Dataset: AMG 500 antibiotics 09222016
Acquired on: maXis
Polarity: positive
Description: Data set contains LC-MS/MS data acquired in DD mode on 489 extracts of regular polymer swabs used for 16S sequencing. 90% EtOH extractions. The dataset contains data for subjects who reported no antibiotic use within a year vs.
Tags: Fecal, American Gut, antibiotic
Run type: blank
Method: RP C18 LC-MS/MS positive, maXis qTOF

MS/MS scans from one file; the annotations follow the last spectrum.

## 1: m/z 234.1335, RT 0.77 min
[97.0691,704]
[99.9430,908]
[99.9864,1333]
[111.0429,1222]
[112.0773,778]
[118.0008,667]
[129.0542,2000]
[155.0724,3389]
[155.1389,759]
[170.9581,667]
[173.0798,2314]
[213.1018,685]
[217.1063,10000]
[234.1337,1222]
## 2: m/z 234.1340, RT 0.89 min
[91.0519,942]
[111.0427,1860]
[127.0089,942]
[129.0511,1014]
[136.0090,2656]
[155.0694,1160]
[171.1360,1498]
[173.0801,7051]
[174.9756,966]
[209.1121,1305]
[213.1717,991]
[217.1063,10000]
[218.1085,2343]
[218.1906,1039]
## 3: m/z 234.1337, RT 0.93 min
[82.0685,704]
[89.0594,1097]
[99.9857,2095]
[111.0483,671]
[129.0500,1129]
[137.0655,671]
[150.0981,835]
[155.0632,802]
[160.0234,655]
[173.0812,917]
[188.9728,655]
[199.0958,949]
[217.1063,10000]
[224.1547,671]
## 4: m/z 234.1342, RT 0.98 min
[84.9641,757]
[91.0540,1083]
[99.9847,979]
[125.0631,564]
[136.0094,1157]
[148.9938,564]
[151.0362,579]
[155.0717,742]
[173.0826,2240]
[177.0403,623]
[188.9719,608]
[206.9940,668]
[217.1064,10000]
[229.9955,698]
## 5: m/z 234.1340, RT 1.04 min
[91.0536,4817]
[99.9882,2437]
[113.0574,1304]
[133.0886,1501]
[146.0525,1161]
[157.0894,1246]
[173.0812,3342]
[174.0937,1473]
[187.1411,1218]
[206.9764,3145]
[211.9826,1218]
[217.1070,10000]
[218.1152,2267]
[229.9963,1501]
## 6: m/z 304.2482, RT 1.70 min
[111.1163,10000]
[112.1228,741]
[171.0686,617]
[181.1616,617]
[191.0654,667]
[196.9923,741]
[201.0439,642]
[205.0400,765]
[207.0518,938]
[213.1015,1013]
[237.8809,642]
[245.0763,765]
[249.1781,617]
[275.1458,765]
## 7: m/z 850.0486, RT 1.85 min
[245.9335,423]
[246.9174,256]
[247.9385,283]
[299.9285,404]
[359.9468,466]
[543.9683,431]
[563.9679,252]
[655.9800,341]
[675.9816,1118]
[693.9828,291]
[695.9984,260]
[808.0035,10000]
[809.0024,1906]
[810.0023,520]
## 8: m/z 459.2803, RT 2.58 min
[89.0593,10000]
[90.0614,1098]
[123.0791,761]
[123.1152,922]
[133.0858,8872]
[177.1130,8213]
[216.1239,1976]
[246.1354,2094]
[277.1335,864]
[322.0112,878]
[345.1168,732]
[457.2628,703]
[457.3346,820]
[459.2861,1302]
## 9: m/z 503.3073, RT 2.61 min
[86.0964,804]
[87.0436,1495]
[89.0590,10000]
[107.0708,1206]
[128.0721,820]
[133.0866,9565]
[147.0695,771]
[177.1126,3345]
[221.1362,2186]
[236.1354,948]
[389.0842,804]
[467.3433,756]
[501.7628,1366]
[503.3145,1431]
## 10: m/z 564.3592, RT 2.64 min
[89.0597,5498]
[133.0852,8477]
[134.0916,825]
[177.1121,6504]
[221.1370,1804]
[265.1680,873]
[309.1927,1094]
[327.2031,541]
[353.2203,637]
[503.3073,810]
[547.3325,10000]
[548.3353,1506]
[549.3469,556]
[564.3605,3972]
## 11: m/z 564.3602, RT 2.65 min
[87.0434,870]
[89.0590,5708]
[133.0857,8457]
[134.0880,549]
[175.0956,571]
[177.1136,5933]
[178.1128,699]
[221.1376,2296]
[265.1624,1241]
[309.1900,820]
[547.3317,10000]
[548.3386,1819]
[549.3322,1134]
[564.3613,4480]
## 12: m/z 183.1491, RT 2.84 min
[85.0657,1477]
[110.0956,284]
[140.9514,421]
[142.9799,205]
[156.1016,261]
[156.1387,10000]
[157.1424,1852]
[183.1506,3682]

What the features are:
1 (234.1335): Composition C10H20NO5+; not identified further.
Annotated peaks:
- 129.0542 C6H9O3+
- 173.0798 C8H13O4+
- 217.1063 C10H17O5+
- 234.1337 C10H20NO5+ precursor
2 (234.1340): Composition C10H20NO5+; not identified further.
Annotated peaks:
- 155.0694 C8H11O3+
- 173.0801 C8H13O4+
- 217.1063 C10H17O5+
3 (234.1337): Composition C10H20NO5+; not identified further. (p = 0.99).
Annotated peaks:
- 89.0594 C4H9O2+
- 173.0812 C8H13O4+
- 199.0958 C10H15O4+
- 217.1063 C10H17O5+
4 (234.1342): Composition C10H20NO5+; not identified further.
Annotated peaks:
- 91.0540 C7H7+
- 217.1064 C10H17O5+
5 (234.1340): Composition C10H20NO5+; not identified further.
Structure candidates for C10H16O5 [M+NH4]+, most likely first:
- Lactone G (AA-DEG), O=C1CCCCC(=O)OCCOCCO1 0.15
- none of these 0.85
Annotated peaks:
- 91.0536 C7H7+
- 133.0886 C9H11N+•
- 173.0812 C8H13O4+
- 217.1070 C10H17O5+
6 (304.2482): Composition C16H34NO4+; not identified further. (p = 0.95).
Annotated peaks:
- 111.1163 C8H15+
7 (850.0486): Unknown.
8 (459.2803): Composition C20H43O11+; not identified further. Class: Organooxygen compounds. Possibly formed in the source.
Annotated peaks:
- 89.0593 C4H9O2+
- 133.0858 C6H13O3+
- 177.1130 C8H17O4+
9 (503.3073): Composition C22H47O12+; not identified further. Class: Organooxygen compounds. Possibly formed in the source. (p = 1.00).
Annotated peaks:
- 87.0436 C4H7O2+
- 89.0590 C4H9O2+
- 107.0708 C4H11O3+
- 133.0866 C6H13O3+
- 177.1126 C8H17O4+
10 (564.3592): Level 3: C24H50O13 | [M+NH4]+ | dodecaethylene glycol or isomer | OCCOCCOCCOCCOCCOCCOCCOCCOCCOCCOCCOCCO. Belongs to Organic oxygen compounds > Organooxygen compounds.
Annotated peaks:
- 89.0597 C4H9O2+
- 133.0852 C6H13O3+
- 177.1121 C8H17O4+
- 221.1370 C10H21O5+
- 503.3073 C22H47O12+
- 547.3325 C24H51O13+
- 564.3605 C24H54NO13+ precursor
11 (564.3602): Composition C24H54NO13+; not identified further. Class: Organooxygen compounds. (p = 1.00).
Annotated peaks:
- 87.0434 C4H7O2+
- 89.0590 C4H9O2+
- 133.0857 C6H13O3+
- 175.0956 C8H15O4+
- 177.1136 C11H15NO+•
- 221.1376 C10H21O5+
- 309.1900 C14H29O7+
- 547.3317 C24H51O13+
- 564.3613 C24H54NO13+ precursor
12 (183.1491): C10H19N2O+; most likely C10H18N2O as [M+H]+. No structure assigned.
Annotated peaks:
- 85.0657 C5H9O+
- 156.1387 C9H18NO+
- 183.1506 C10H19N2O+ precursor
